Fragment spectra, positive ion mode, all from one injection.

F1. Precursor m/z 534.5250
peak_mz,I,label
252.269,13,C17H34N+
264.269,100,C18H34N+
270.279,3,
282.280,19,C18H36NO+
504.513,5,C34H66NO+
516.514,15,C35H66NO+
534.524,97,precursor
Result: Composition C35H68NO2+; not identified further. tR 425 s.

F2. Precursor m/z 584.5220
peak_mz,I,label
311.258,50,C19H35O3+
313.275,65,C19H37O3+
339.291,2,
549.487,100,C35H65O4+
567.499,6,C35H67O5+
584.530,32,precursor
Result: diacylglycerol; DG 16:0_16:1; C35H66O5; [M+NH4]+. Chain lengths come from the fragments; sn-positions and double-bond positions are open. tR 447 s.

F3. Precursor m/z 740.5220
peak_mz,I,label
313.275,18,C19H37O3+
330.281,2,
599.503,100,C39H67O4+
740.522,34,precursor
Result: Level 3: PE 36:4 | C41H74NO8P | [M+H]+. Only the total of carbons and double bonds is known. tR 382 s.

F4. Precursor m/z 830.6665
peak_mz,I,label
184.074,4,
647.492,3,
647.515,4,
689.642,100,C45H85O4+
715.658,4,
723.363,3,
771.465,4,
771.493,2,
830.664,85,precursor
Result: Fragments are those of a phosphatidylethanolamine. Mass fits PE 42:1, C47H92NO8P, as [M+H]+. tR 538 s.

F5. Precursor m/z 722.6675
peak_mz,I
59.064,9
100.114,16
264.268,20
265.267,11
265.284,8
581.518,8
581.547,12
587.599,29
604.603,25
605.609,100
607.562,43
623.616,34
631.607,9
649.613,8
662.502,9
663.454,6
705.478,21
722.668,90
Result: No confident match or formula. tR 508 s.

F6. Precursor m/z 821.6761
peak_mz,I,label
184.073,15,C5H15NO4P+
652.538,3,
734.570,100,C40H81NO8P+
763.596,3,
Result: Composition C45H94N2O8P+; not identified further. Likely class: Glycerophospholipids. tR 404 s.

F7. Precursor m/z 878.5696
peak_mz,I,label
184.073,12,C5H15NO4P+
413.274,1,
790.636,1,
791.628,5,
818.541,1,
820.595,1,
878.566,100,precursor
Result: PC 44:12, C52H80NO8P, [M+H]+; phosphatidylcholine by its class-specific fragments. Sum composition; the individual chains are not resolved. tR 513 s.

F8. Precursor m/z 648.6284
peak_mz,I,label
252.268,3,
262.254,11,C18H32N+
264.269,28,C18H34N+
282.277,4,
600.609,2,
612.607,9,C42H78NO+
630.617,100,C42H80NO2+
631.562,3,
648.628,29,precursor
Result: Composition C42H82NO3+; not identified further. Likely class: Sphingolipids. tR 509 s.

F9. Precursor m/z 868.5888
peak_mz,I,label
184.075,6,C12H10NO+
727.568,69,C49H75O4+
810.600,57,
868.584,100,precursor
Result: Precursor ion composition C51H83NO8P+; no structure assigned. tR 411 s.

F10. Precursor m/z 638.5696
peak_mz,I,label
263.237,2,
283.265,3,
313.273,15,C19H37O3+
337.273,24,C21H37O3+
339.290,25,C21H39O3+
341.305,32,C21H41O3+
365.306,17,C23H41O3+
603.533,100,C39H71O4+
621.548,8,C39H73O5+
638.573,81,precursor
Result: Lipid: DG 36:2 (C39H72O5, [M+NH4]+). Sum composition; the individual chains are not resolved. tR 484 s.

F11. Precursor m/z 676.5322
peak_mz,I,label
266.286,2,C18H36N+
279.268,3,
282.287,1,
285.242,10,C17H33O3+
307.296,1,
313.276,48,C19H37O3+
364.263,21,
392.294,6,C20H43NO4P+
436.278,2,
438.302,1,
535.509,16,
658.498,2,
658.527,2,
676.525,100,precursor
Result: C37H74NO7P, [M+H]+: PE O-32:1 or an isomer (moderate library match). Only the total of carbons and double bonds is known. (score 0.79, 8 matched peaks). tR 428 s.

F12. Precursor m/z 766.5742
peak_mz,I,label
124.999,1,
184.073,21,C5H15NO4P+
341.304,1,C21H41O3+
526.329,1,
625.517,17,
651.534,1,
764.129,1,
766.571,100,precursor
Result: Level 3: PC O-36:5 | C44H80NO7P | [M+H]+. Only the total of carbons and double bonds is known. tR 400 s.

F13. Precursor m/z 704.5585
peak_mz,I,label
184.074,3,C5H15NO4P+
294.316,2,C20H40N+
307.299,3,C21H39O+
313.275,52,C19H37O3+
392.294,33,C20H43NO4P+
436.282,3,C21H43NO6P+
563.538,19,C37H71O3+
686.553,2,
704.560,100,precursor
Result: C39H79NO7P+; most likely C39H78NO7P as [M+H]+. No structure assigned. Likely class: Glycerophospholipids. tR 453 s.

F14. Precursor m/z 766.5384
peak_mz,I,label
184.073,4,
339.290,15,C21H39O3+
625.517,100,
766.538,50,precursor
Result: [M+H]+ of PE 38:5, C43H76NO8P (rule-based lipid annotation). tR 390 s.

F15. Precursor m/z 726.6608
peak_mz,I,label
88.112,2,C5H14N+
335.124,2,
336.126,1,
361.272,1,
425.367,1,
439.376,2,
453.393,14,C28H53O4+
467.412,19,C29H55O4+
481.428,34,C30H57O4+
495.441,12,C31H59O4+
509.457,23,C32H61O4+
523.472,7,C33H63O4+
531.492,1,
537.484,4,
565.511,2,
628.552,1,
667.477,1,
726.661,100,precursor
Result: triacylglycerol; TG 41:0; C44H84O6; [M+NH4]+. tR 574 s.

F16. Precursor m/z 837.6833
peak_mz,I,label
184.073,1,
652.536,6,
654.616,12,
696.505,2,
778.610,24,C44H86NNaO6P+
837.681,100,precursor
Result: C47H95N2NaO6P+; most likely C47H95N2O6P as [M+Na]+. No structure assigned. tR 513 s.

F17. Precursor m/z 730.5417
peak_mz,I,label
131.086,2,
145.102,2,
227.180,2,
293.228,5,C22H29+
311.238,5,C22H31O+
385.275,85,C25H37O3+
387.289,2,
568.565,2,
695.500,11,
713.512,15,C47H69O5+
730.541,100,precursor
Result: Head-group and chain ions give diacylglycerol: DG 22:6_22:6, C47H68O5, [M+NH4]+. Chain lengths come from the fragments; sn-positions and double-bond positions are open. tR 416 s.

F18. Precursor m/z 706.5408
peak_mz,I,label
119.087,1,C9H11+
131.085,1,C10H11+
133.102,1,C10H13+
171.117,1,C13H15+
184.073,8,C9H12O4+•
201.164,1,
203.178,3,
269.226,3,C20H29+
287.238,2,C20H31O+
293.227,2,C22H29+
311.237,2,C22H31O+
361.273,27,C23H37O3+
363.291,1,
385.273,21,C25H37O3+
565.519,18,
671.501,5,C45H67O4+
689.514,11,C45H69O5+
706.539,100,precursor
Result: Composition C45H72NO5+; not identified further. Likely class: Glycerolipids. tR 422 s.

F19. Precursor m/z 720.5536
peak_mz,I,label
184.074,63,C5H15NO4P+
185.077,6,
186.078,2,
579.534,100,C37H71O4+
718.288,3,
Result: Composition C39H79NO8P+; not identified further. Likely class: Glycerophospholipids. tR 430 s.

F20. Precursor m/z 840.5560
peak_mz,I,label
184.074,3,
655.565,45,C43H75O4+
699.533,100,
782.568,33,
840.556,80,precursor
Result: Lipid: PE 44:10 (C49H78NO8P, [M+H]+). tR 381 s.

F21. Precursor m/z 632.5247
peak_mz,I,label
131.086,2,
159.116,2,
185.131,3,
201.164,7,C15H21+
267.211,11,C20H27+
285.223,14,C20H29O+
311.260,5,C19H35O3+
313.274,100,C19H37O3+
359.257,20,C23H35O3+
597.491,13,C39H65O4+
615.499,31,C39H67O5+
632.525,95,precursor
Result: Lipid: DG 16:0_20:5 (C39H66O5, [M+NH4]+). Chain lengths come from the fragments; sn-positions and double-bond positions are open. tR 428 s.

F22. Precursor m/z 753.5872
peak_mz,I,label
146.983,1,
387.278,1,
478.328,1,
570.523,16,
612.533,4,
692.293,1,
694.512,26,C38H74NNaO6P+
753.586,100,precursor
Result: Lipid SM 36:1;O2 (C41H83N2O6P, [M+Na]+); chains and positions are not fixed. tR 395 s.

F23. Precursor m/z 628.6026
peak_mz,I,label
250.254,4,C17H32N+
262.253,40,C18H32N+
264.266,3,
280.265,6,C18H34NO+
341.304,1,
342.305,1,
411.347,3,
593.544,1,
598.592,3,C41H76NO+
610.594,10,C42H76NO+
628.601,100,precursor
Result: Composition C42H78NO2+; not identified further. tR 486 s.

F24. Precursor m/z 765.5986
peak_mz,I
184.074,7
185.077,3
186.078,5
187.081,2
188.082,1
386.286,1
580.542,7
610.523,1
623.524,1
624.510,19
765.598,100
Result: No annotation. tR 408 s.

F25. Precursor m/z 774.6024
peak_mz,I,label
184.073,28,C5H15NO4P+
633.581,100,C41H77O4+
Result: Composition C43H85NO8P+; not identified further. Likely class: Glycerophospholipids. tR 480 s.

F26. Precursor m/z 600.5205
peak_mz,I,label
89.061,2,
127.111,1,
133.085,5,
177.112,3,
183.174,3,C12H23O+
281.244,3,
327.253,23,C19H35O4+
355.283,23,C21H39O4+
383.316,50,C23H43O4+
411.351,9,
415.254,18,
439.378,33,C27H51O4+
467.406,14,
495.439,19,C31H59O4+
505.158,4,
565.524,2,
583.426,2,
600.514,100,precursor
Result: triacylglycerol; TG 32:0; C35H66O6; [M+NH4]+. tR 468 s.

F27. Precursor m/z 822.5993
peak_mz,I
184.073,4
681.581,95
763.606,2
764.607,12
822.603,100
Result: [M+H]+ of PE 42:5, C47H84NO8P (rule-based lipid annotation). Only the total of carbons and double bonds is known. tR 451 s.

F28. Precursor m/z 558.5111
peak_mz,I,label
229.217,3,
285.244,49,C17H33O3+
313.274,55,C19H37O3+
523.473,100,C33H63O4+
541.398,3,
541.477,6,
541.503,4,
558.512,35,precursor
Result: Lipid: DG 14:0_16:0 (C33H64O5, [M+NH4]+). The spectrum gives chain length, not branching or attachment site. tR 440 s.

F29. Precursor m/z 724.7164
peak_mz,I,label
264.269,1,
282.280,2,C18H36NO+
300.290,2,C18H38NO2+
328.316,1,
361.275,3,
364.260,2,
424.450,1,
664.460,2,
688.696,5,C46H90NO2+
706.706,46,C46H92NO3+
724.714,100,precursor
Result: C46H94NO4+; most likely C46H93NO4 as [M+H]+. No structure assigned. tR 566 s.

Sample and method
Organism or sample type: Mus musculus
Study design: Lipidomics of plasma, kidney, sciatic nerve and retina from control (db/m) and diabetic (db/db) mice. The study compares diabetic with control animals within each tissue to look at microvascular complications.
Health: diabetic
Material: retina
Genotype: db/db
Enos background: +/+
Title: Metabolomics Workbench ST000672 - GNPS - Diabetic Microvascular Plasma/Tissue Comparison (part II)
